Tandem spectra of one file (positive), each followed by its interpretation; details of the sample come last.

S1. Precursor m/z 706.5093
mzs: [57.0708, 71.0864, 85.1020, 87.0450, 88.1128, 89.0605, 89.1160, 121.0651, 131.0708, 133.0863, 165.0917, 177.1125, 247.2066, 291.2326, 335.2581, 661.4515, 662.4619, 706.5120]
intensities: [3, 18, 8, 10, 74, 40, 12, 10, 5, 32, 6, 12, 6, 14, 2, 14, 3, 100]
assignment: [null, "C5H11+", "C6H13+", "C4H7O2+", null, null, null, "C8H9O+", "C6H11O3+", null, "C10H13O2+", null, "C17H27O+", "C19H31O2+", null, null, null, "C37H72NO11+ (precursor)"]
-> The ion is C37H72NO11+. Confidence 0.91. It comes off at 84 s.

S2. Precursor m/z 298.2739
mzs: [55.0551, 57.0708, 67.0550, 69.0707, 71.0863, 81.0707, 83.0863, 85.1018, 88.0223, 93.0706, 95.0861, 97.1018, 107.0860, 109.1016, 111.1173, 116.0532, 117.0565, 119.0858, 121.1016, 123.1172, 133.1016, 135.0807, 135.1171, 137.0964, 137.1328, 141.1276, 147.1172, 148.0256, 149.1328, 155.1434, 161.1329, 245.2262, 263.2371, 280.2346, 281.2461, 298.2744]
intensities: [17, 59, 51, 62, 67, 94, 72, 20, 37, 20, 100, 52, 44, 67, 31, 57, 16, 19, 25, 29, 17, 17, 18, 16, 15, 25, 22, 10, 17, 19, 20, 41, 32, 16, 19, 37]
assignment: ["C4H7+", "C4H9+", "C5H7+", "C5H9+", "C5H11+", "C6H9+", "C6H11+", "C6H13+", null, "C7H9+", "C7H11+", "C7H13+", "C8H11+", "C8H13+", "C8H15+", null, null, "C9H11+", "C9H13+", "C9H15+", "C10H13+", "C9H11O+", "C10H15+", "C9H13O+", "C10H17+", "C9H17O+", "C11H15+", null, "C11H17+", "C10H19O+", "C12H17+", null, null, null, null, "C18H36NO2+ (precursor)"]
-> The ion is C18H36NO2+. Confidence 1.00. It comes off at 64 s.

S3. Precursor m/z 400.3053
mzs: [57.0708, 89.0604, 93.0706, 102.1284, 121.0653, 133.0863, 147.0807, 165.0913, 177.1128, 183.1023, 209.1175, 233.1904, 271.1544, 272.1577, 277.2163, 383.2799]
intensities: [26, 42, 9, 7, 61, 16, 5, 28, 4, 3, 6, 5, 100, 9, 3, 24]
assignment: ["C4H9+", null, "C7H9+", null, "C8H9O+", null, "C10H11O+", "C10H13O2+", null, null, "C12H17O3+", null, "C14H23O5+", null, null, "C22H39O5+ (loss of NH3)"]
-> The ion is C22H42NO5+. Class: Benzene and substituted derivatives. Confidence 1.00. It comes off at 79 s.

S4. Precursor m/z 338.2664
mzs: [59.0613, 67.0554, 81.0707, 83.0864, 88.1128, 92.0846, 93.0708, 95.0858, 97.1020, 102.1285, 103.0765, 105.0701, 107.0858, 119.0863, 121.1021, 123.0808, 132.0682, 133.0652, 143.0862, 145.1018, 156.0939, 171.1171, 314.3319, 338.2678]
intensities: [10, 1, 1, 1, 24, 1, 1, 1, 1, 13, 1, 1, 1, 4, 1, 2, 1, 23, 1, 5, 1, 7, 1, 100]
assignment: [null, "C5H7+", "C6H9+", null, "C5H14N+", null, "C7H9+", "C7H11+", "C7H13+", "C6H16N+", "C5H11O2+", null, "C8H11+", "C9H11+", null, "C8H11O+", null, null, null, "C11H13+", null, null, null, "C18H37NNaO3+ (precursor)"]
-> The ion is C18H37NNaO3+. Another ion of the same compound would help confirm this. Confidence 0.90. It comes off at 65 s.

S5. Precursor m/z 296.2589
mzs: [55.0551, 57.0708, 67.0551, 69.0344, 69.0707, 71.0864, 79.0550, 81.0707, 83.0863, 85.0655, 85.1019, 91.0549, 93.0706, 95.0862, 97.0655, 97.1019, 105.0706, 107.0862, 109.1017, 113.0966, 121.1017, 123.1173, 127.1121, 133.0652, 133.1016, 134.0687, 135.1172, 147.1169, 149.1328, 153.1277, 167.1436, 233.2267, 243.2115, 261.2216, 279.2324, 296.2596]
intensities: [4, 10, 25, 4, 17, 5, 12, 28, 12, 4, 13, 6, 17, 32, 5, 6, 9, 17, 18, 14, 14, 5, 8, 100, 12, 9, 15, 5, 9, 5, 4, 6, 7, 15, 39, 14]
assignment: ["C4H7+", "C4H9+", "C5H7+", null, "C5H9+", "C5H11+", "C6H7+", "C6H9+", "C6H11+", "C5H9O+", "C6H13+", "C7H7+", "C7H9+", "C7H11+", "C6H9O+", "C7H13+", "C8H9+", "C8H11+", "C8H13+", "C7H13O+", "C9H13+", "C9H15+", "C8H15O+", "C9H9O+", "C10H13+", null, "C10H15+", "C11H15+", "C11H17+", "C10H17O+", null, "C17H29+ (loss of CH5NO2)", "C18H27+ (loss of 2 H2O + NH3)", "C18H29O+ (loss of H2O + NH3)", "C18H31O2+ (loss of NH3)", "C18H34NO2+ (precursor)"]
-> The ion is C18H34NO2+. Confidence 1.00. It comes off at 55 s.

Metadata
Organism: Homo sapiens
Study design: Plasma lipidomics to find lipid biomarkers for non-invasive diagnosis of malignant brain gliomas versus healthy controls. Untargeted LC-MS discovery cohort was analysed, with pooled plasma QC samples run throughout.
Sample: method: positive mode (ESI+); extract: chloroform/methanol (2:1); material: plasma
Study: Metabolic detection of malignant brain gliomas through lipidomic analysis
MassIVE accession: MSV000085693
